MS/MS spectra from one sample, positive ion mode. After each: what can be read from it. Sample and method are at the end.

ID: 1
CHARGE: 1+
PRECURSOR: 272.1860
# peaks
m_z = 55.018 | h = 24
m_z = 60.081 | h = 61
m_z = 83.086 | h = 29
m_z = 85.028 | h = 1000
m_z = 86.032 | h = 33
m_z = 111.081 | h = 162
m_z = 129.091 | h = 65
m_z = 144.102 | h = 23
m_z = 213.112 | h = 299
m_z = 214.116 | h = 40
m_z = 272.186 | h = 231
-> [M+H]+ of CAR 7:1, C14H25NO4 (rule-based lipid annotation). Observed at 6.5 min. CE 35.
Assigned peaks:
272.186: C14H26NO4+ precursor
213.112: C11H17O4+ loss of C3H9N
129.091: C7H13O2+
111.081: C7H11O+
85.028: C4H5O2+
60.081: C3H10N+

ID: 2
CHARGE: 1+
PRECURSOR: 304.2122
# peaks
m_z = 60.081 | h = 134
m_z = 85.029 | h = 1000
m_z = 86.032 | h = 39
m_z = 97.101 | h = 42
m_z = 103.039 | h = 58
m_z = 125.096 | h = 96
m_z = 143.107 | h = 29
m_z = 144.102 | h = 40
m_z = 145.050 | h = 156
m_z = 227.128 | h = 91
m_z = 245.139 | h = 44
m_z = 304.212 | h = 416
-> CAR 8:0;O, C15H29NO5, [M+H]+; acylcarnitine by its class-specific fragments. Observed at 6.5 min. CE 35.
Assigned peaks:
304.212: C15H30NO5+ precursor
245.139: C12H21O5+ loss of C3H9N
227.128: C12H19O4+ loss of C3H11NO
145.050: C6H9O4+
125.096: C8H13O+
103.039: C4H7O3+
97.101: C7H13+
85.029: C4H5O2+
60.081: C3H10N+

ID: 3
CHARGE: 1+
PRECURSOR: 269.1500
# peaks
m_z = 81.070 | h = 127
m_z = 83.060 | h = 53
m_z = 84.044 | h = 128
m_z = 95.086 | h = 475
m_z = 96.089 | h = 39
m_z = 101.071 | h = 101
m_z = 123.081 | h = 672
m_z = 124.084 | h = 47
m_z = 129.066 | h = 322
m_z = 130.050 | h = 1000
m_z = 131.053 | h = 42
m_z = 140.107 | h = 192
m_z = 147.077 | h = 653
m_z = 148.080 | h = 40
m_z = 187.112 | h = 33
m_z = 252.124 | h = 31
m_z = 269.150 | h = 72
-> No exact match. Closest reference: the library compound, CCCCC=CC(=O)NC(CCC(N)=O)C(=O)O ([M+H]+ 257.1496), shifted by +12.0000 (+C). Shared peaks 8, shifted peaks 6. That gives C13H20N2O4 ([M+H]+). Observed at 6.5 min. CE 35.
Assigned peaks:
269.150: C13H21N2O4+ precursor
252.124: C13H18NO4+ loss of NH3
147.077: C5H11N2O3+
140.107: C8H14NO+
130.050: C5H8NO3+
129.066: C5H9N2O2+
123.081: C8H11O+
101.071: C4H9N2O+
95.086: C7H11+
84.044: C4H6NO+
83.060: C4H7N2+
81.070: C6H9+

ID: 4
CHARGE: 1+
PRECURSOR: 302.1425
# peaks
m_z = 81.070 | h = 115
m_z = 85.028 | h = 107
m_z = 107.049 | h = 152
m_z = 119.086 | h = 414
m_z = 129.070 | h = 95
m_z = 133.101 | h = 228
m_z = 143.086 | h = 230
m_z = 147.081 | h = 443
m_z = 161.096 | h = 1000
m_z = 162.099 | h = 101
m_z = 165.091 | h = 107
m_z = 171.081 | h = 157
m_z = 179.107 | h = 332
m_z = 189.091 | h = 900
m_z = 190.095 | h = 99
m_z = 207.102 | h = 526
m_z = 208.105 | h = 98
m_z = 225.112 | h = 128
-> Composition C14H24NO4S+; not identified further. Confidence 0.92. Observed at 6.5 min. CE 35.
Assigned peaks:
225.112: C12H17O4+ loss of C2H7NS
207.102: C12H15O3+ loss of C2H9NOS
189.091: C12H13O2+
179.107: C11H15O2+
171.081: C12H11O+
165.091: C10H13O2+
161.096: C11H13O+
147.081: C10H11O+
143.086: C11H11+
133.101: C10H13+
129.070: C10H9+
119.086: C9H11+
107.049: C7H7O+
85.028: C4H5O2+
81.070: C6H9+

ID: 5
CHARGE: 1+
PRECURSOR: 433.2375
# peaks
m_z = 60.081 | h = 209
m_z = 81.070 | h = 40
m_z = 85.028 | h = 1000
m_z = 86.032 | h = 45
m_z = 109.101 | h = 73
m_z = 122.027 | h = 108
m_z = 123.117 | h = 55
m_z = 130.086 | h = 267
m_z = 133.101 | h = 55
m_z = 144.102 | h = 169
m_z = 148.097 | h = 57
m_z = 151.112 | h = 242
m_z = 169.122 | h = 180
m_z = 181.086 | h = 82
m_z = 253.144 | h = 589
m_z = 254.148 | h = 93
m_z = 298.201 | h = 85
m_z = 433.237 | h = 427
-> C20H37N2O6S+; most likely C20H36N2O6S as [M+H]+. No structure assigned. Confidence 0.92. Observed at 6.5 min. CE 35.
Structure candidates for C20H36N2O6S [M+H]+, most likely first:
0.14 CCCCCC=CC(CC(=O)OC(CC(=O)[O-])C[N+](C)(C)C)SCC(N)C(=O)O (in silico)
0.03 CCCCCC=CC(CC(=O)OC(CCC(=O)[O-])[N+](C)(C)C)SCC(N)C(=O)O (in silico)
0.83 other
Assigned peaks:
433.237: C20H37N2O6S+ precursor
298.201: C16H28NO4+
253.144: C14H21O4+
181.086: C10H13O3+
169.122: C10H17O2+
151.112: C10H15O+
148.097: C6H14NO3+
144.102: C7H14NO2+
133.101: C10H13+
130.086: C6H12NO2+
123.117: C9H15+
122.027: C3H8NO2S+
109.101: C8H13+
85.028: C4H5O2+
60.081: C3H10N+

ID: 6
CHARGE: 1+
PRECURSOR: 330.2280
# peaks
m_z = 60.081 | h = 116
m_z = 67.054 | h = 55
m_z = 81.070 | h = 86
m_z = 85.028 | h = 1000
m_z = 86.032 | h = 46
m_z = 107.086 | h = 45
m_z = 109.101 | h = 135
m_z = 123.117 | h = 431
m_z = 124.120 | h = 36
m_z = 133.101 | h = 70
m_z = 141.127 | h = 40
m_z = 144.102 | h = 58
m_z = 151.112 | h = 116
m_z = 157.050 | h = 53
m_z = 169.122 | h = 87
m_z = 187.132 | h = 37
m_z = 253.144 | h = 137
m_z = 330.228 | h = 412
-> Fragments are those of a acylcarnitine. Mass fits CAR 10:1;O, C17H31NO5, as [M+H]+. The places of the oxygens and of any double bond are not determined. Observed at 6.5 min. CE 35.
Assigned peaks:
330.228: C17H32NO5+ precursor
253.144: C14H21O4+ loss of C3H11NO
169.122: C10H17O2+
157.050: C7H9O4+
151.112: C10H15O+
144.102: C7H14NO2+
141.127: C9H17O+
133.101: C10H13+
123.117: C9H15+
109.101: C8H13+
107.086: C8H11+
85.028: C4H5O2+
81.070: C6H9+
67.054: C5H7+
60.081: C3H10N+

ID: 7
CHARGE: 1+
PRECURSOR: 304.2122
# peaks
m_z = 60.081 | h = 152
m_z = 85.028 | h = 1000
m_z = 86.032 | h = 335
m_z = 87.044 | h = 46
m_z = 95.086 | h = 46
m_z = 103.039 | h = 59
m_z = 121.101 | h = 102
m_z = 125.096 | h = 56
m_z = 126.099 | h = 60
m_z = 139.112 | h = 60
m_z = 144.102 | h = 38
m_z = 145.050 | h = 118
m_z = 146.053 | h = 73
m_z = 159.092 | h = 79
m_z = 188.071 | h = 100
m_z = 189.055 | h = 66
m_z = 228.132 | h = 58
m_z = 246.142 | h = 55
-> CAR 8:0;O, C15H29NO5, [M+H]+; acylcarnitine by its class-specific fragments. The places of the oxygens and of any double bond are not determined. Observed at 6.5 min. CE 35.
Assigned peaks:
145.050: C6H9O4+
139.112: C9H15O+
125.096: C8H13O+
121.101: C9H13+
103.039: C4H7O3+
95.086: C7H11+
87.044: C4H7O2+
85.028: C4H5O2+
60.081: C3H10N+

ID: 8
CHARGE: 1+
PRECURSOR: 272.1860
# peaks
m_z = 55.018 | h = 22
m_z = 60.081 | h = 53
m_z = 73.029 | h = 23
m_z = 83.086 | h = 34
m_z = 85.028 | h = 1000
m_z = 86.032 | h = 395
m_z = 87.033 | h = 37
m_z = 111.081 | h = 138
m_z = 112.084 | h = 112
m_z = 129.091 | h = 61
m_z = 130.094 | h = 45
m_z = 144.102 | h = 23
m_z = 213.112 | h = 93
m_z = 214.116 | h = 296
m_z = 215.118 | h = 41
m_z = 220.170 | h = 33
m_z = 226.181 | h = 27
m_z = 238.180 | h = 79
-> Level 3: CAR 7:1 | C14H25NO4 | [M+H]+. Observed at 6.5 min. CE 35.
Assigned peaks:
213.112: C11H17O4+ loss of C3H9N
129.091: C7H13O2+
111.081: C7H11O+
85.028: C4H5O2+
60.081: C3H10N+

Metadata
Acquired on: Thermo Orbitrap Exploris 480
Sample: run type: pooled QC; material: Urine; sample source: Solvent Mixture
Data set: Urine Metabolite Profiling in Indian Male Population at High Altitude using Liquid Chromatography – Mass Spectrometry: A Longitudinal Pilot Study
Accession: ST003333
